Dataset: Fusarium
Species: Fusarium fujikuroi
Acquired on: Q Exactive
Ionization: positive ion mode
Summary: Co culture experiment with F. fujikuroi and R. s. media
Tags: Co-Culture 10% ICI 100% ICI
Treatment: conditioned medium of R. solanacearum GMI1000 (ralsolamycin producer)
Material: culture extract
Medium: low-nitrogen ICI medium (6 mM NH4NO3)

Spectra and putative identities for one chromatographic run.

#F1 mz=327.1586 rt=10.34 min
109.0289:23 = C6H5O2+
161.0961:7 = C11H13O+
211.1482:7 = C16H19+
239.1427:13 = C17H19O+ loss of C3H4O3
257.1535:43 = C17H21O2+ loss of C3H2O2
258.1574:8
287.0551:33
299.1643:100 = C19H23O3+ loss of CO
300.1677:24
311.0551:96
-> The ion is C20H23O4+.

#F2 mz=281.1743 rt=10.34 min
73.0658:31 = C4H9O+
75.0450:9 = C3H7O2+
107.0497:3
135.0809:100
136.0843:10
147.1017:3
161.0963:3
173.0964:7
191.1070:3
281.1753:3 = precursor
-> The ion is C16H25O4+.

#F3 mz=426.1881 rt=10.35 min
73.0659:8 = C4H9O+
105.0706:9 = C8H9+
112.0373:6 = C3H7NNaO2+
115.0758:100 = C6H11O2+
121.0653:5
311.1623:5 = C18H24NaO3+
337.1411:95 = C19H22NaO4+ loss of C3H7NO2
338.1443:20
355.2633:15
426.1914:7 = precursor
-> Likely formula C22H29NO6 ([M+Na]+, ion C22H29NNaO6+).

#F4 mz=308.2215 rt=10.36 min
86.0973:85 = C5H12N+
93.0707:13 = C7H9+
105.0705:49 = C8H9+
107.0861:12 = C8H11+
132.1024:100 = C6H14NO2+
135.1173:36 = C10H15+
149.1327:48 = C11H17+
177.1276:23 = C12H17O+
262.2164:27 = C17H28NO+ loss of CH2O2
308.2225:20 = precursor
-> The ion is C18H30NO3+. Class: Carboxylic acids and derivatives.
Possible structures for C18H31NO4 [M+H-H2O]+ (probability): 16% N-[[3-Hydroxy-2-(2-pentenyl)cyclopentyl]acetyl]isoleucine, CCC=CCC1C(O)CCC1CC(=O)NC(C(=O)O)C(C)CC | 84% not listed

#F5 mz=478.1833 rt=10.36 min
241.1953:24 = C18H25+
252.0479:29 = C9H11NNaO6+
267.1356:82 = C16H20NaO2+
268.1390:16
287.0765:17 = C13H14NNaO5+•
339.2894:17
418.1625:17 = C23H25NNaO5+ loss of C2H4O2
419.1685:14
450.1887:18 = C24H29NNaO6+ loss of CO
478.1837:100 = precursor
-> The ion is C25H29NNaO7+. Another ion of the same compound would help confirm this.

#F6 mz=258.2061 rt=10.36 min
57.0710:12 = C4H9+
71.0865:14
86.0972:100 = C5H12N+
87.0449:11
87.1005:6
115.0394:38
127.1123:10 = C8H15O+
132.1024:58 = C6H14NO2+
133.1059:4
212.2012:3 = C13H26NO+ loss of CH2O2
-> Level 3: C14H27NO3 | [M+H]+ | Leu-C8:0 or isomer | CCCCCCCC(=O)NC(CC(C)C)C(=O)O

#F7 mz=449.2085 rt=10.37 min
73.0658:8 = C4H9O+
105.0707:16 = C8H9+
135.0809:96
136.0845:8
161.0963:18 = C11H13O+
209.1175:35 = C12H17O3+
227.0835:100 = C12H16ClO2+
228.0868:14
229.0806:21
414.3011:9
-> Likely formula C25H33ClO5 ([M+H]+, ion C25H34ClO5+).

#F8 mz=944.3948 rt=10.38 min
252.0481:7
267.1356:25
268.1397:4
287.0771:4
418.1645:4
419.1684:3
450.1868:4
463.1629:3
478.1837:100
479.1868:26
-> Unknown.

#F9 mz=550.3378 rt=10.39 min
76.0403:21 = C2H6NO2+
101.0240:13 = C4H5O3+
135.0807:13
158.0815:14 = C7H12NO3+
215.1798:18 = C16H23+
321.2580:29 = C24H33+
339.2685:54 = C24H35O+
340.2711:15
414.3000:100 = C26H40NO3+
415.3033:28
-> Likely formula C30H47NO8 ([M+H]+, ion C30H48NO8+).
Possible structures for C30H47NO8 [M+H]+ (probability): 16% CC(CCC(=O)NCC(=O)O)C1CCC2C3CCC4CC(OC(=O)CCC(=O)O)CCC4(C)C3CC(O)C12C (in silico) | 84% not listed

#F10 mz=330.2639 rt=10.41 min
97.1020:29 = C7H13+
98.9849:35
125.0966:63 = C8H13O+
171.1018:18 = C9H15O3+
189.1124:100 = C9H17O4+
277.2164:32 = C18H29O2+ loss of 2 H2O + NH3
281.0332:22
287.0552:33
311.0551:93
312.0587:23
-> The ion is C18H36NO4+.

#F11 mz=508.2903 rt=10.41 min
73.0658:28 = C4H9O+
117.0550:57 = C5H9O3+
131.0496:15 = C9H7O+
135.0445:42 = C8H7O2+
161.0961:20 = C11H13O+
173.0963:100 = C12H13O+
174.0997:14
175.1122:11 = C12H15O+
251.1277:14 = C14H19O4+
367.3207:13
-> Likely formula C27H38O8 ([M+NH4]+, ion C27H42NO8+).

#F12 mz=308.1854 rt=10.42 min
86.0973:7 = C5H12N+
101.0605:2
105.0706:12 = C8H9+
132.1024:8 = C6H14NO2+
134.0969:88 = C9H12N+
135.1004:8
135.1166:3
149.1327:3
208.1336:100 = C12H18NO2+
209.1369:15
-> Likely formula C17H25NO4 ([M+H]+, ion C17H26NO4+). Class: Carboxylic acids and derivatives.
